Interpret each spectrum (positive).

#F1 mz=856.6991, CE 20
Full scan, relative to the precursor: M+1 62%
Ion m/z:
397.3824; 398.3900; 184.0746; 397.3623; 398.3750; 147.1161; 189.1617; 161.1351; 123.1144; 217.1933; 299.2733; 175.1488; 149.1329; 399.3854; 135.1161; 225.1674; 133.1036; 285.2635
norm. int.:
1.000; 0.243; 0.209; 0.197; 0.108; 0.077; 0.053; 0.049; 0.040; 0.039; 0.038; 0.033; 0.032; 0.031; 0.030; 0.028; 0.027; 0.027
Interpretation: Ion formula C53H94NO7+; adduct and structure open. Likely class: Steroids and steroid derivatives. Estimated probability 0.94. RT = 362 s.
Assigned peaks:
  147.1161: C11H15+
  184.0746: C12H10NO+
  397.3824: C29H49+
  398.3900: C29H50+•

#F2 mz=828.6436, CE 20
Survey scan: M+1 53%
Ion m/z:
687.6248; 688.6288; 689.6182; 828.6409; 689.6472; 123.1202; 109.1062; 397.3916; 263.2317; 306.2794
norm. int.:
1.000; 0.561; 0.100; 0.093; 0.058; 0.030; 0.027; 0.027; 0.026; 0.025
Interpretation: [M+H]+ of PE 42:2, C47H90NO8P (rule-based lipid annotation). RT = 360 s.
Assigned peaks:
  687.6248: C45H83O4+
  689.6182: C41H86O5P+
  689.6472: C45H85O4+
  828.6409: precursor

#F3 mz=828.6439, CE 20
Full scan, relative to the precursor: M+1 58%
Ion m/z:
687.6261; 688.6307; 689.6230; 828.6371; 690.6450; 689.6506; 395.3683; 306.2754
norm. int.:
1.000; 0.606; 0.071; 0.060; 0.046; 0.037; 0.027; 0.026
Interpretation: PE 42:2, C47H90NO8P, [M+H]+; phosphatidylethanolamine by its class-specific fragments. RT = 361 s.
Assigned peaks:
  687.6261: C45H83O4+
  689.6230: C41H86O5P+

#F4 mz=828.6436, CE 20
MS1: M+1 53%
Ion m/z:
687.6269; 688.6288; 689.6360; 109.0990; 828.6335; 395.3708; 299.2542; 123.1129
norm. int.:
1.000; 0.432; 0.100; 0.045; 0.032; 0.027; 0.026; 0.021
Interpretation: Lipid: PE 42:2 (C47H90NO8P, [M+H]+). Only the total of carbons and double bonds is known. RT = 361 s.
Assigned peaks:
  687.6269: C45H83O4+

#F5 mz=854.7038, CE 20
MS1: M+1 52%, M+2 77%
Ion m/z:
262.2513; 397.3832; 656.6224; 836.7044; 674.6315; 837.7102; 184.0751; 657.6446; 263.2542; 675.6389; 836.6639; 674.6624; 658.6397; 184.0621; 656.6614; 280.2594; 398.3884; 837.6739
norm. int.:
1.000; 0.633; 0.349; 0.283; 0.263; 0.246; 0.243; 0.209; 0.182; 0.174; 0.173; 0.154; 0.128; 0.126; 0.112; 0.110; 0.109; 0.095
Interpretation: Not annotated. RT = 354 s

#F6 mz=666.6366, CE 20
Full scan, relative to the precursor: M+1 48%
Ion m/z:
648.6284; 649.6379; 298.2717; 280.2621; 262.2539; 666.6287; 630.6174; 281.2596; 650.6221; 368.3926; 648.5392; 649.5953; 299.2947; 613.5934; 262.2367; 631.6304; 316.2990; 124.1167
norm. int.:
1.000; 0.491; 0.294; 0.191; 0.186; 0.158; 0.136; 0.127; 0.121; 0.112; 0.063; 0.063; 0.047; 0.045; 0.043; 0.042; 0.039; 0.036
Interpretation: Ion formula C42H84NO4+; adduct and structure open. Likely class: Sphingolipids. Estimated probability 1.00. RT = 359 s.
Assigned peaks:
  262.2367: C14H32NO3+
  262.2539: C18H32N+
  280.2621: C18H34NO+
  299.2947: C19H39O2+
  613.5934: C42H77O2+ (loss of 2 H2O + NH3)
  630.6174: C42H80NO2+ (loss of 2 H2O)
  648.6284: C42H82NO3+ (loss of H2O)

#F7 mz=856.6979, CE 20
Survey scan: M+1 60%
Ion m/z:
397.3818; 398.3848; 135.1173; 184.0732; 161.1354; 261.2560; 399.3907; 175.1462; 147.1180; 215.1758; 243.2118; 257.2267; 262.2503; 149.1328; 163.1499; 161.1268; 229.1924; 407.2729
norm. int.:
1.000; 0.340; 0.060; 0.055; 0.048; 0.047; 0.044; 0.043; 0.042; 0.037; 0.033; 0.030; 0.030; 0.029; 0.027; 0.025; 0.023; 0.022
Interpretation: [M+NH4]+ of *OCC1OC(OC2CCC3(C)C(=CCC4C3CCC3(C)C(C(C)CCC(CC)C(C)C)CCC43)C2)C(O)C(O)C1O with * = one 18:2 acyl chain, C53H90O7; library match, given at the level the spectrum supports. RT = 359 s.
Assigned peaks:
  135.1173: C10H15+
  149.1328: C11H17+
  243.2118: C18H27+
  397.3818: C29H49+
  407.2729: C31H35+

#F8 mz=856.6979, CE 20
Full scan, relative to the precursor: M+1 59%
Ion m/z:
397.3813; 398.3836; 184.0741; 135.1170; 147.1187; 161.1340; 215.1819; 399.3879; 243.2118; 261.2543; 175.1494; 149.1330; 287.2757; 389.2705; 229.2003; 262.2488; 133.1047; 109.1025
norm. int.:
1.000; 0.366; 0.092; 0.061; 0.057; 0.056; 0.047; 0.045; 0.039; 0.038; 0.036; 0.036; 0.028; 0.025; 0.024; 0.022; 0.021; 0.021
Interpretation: *OCC1OC(OC2CCC3(C)C(=CCC4C3CCC3(C)C(C(C)CCC(CC)C(C)C)CCC43)C2)C(O)C(O)C1O with * = one 18:2 acyl chain, C53H90O7, [M+NH4]+ (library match). Double-bond position and branching are not determined. RT = 359 s.
Assigned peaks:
  135.1170: C10H15+
  149.1330: C11H17+
  243.2118: C18H27+
  389.2705: C24H37O4+
  397.3813: C29H49+

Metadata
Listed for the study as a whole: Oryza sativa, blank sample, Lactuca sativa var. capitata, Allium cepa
Mass spectrometer: Waters Xevo G2 Q-Tof
This injection: organism: Zingiber officinale; tissue: leaf, stem
Study: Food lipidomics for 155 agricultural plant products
